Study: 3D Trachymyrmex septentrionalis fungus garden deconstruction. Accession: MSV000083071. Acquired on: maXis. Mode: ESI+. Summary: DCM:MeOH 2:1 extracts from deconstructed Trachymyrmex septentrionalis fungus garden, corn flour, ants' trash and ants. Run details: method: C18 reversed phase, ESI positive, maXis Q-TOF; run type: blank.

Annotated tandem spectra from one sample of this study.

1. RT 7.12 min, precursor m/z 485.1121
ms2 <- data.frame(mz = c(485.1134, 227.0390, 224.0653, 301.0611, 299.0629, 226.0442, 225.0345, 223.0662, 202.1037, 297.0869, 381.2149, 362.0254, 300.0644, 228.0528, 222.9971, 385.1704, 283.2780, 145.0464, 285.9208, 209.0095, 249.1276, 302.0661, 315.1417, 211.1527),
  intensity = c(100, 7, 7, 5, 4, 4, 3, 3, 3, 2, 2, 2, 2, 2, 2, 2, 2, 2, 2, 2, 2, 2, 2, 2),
  assignment = c("C23H21F3N2NaO3S+ (precursor)", "C11H6F2N2Na+", NA, NA, NA, "C12H7F2NNa+", NA, NA, NA, NA, NA, NA, NA, NA, NA, NA, NA, NA, NA, "C7H7F2O3S+", NA, NA, NA, NA))
Result: The ion is C23H21F3N2NaO3S+. Another ion of the same compound would help confirm this. Estimated probability 0.90.

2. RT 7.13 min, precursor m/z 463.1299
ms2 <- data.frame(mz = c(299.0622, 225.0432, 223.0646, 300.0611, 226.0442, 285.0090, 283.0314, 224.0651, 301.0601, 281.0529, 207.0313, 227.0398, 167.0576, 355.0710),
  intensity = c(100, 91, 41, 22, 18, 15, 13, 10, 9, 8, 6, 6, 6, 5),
  assignment = c(NA, NA, NA, NA, NA, "C12H6F3NO2S+•", NA, NA, NA, NA, "C5H10F3O3S+", NA, NA, NA))
Result: The ion is C23H22F3N2O3S+. Estimated probability 0.92.

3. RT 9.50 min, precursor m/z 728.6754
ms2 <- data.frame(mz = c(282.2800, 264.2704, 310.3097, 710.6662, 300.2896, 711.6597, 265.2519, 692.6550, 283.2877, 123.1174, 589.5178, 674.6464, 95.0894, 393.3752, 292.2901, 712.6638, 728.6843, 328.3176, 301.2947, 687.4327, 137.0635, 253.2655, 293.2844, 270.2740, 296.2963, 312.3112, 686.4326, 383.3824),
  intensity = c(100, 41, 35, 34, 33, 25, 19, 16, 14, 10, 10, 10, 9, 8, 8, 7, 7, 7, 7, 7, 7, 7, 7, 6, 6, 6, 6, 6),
  assignment = c("C18H36NO+", "C18H34N+", "C20H40NO+", "C44H88NO5+", "C18H38NO2+", NA, "C18H33O+", "C44H86NO4+", NA, "C9H15+", NA, "C44H84NO3+", NA, "C26H49O2+", NA, NA, "C44H90NO6+ (precursor)", NA, NA, NA, NA, NA, "C20H37O+", NA, "C19H38NO+", NA, NA, NA))
Result: The ion is C44H90NO6+. Likely class: Sphingolipids. Estimated probability 0.97.

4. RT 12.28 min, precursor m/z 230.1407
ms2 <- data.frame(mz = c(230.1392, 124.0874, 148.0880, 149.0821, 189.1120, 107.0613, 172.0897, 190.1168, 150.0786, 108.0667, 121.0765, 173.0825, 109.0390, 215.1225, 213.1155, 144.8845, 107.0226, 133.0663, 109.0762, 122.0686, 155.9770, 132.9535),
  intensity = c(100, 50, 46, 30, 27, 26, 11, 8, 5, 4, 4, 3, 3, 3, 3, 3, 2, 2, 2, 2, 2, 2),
  assignment = c("C12H16N5+ (precursor)", "C6H10N3+", "C8H10N3+", "C7H9N4+", NA, "C6H7N2+", NA, NA, "C6H8N5+", NA, "C7H9N2+", "C9H9N4+", NA, NA, "C12H13N4+", NA, NA, NA, "C6H9N2+", NA, NA, NA))
Result: The ion is C12H16N5+. Likely class: Diazines. Estimated probability 1.00.
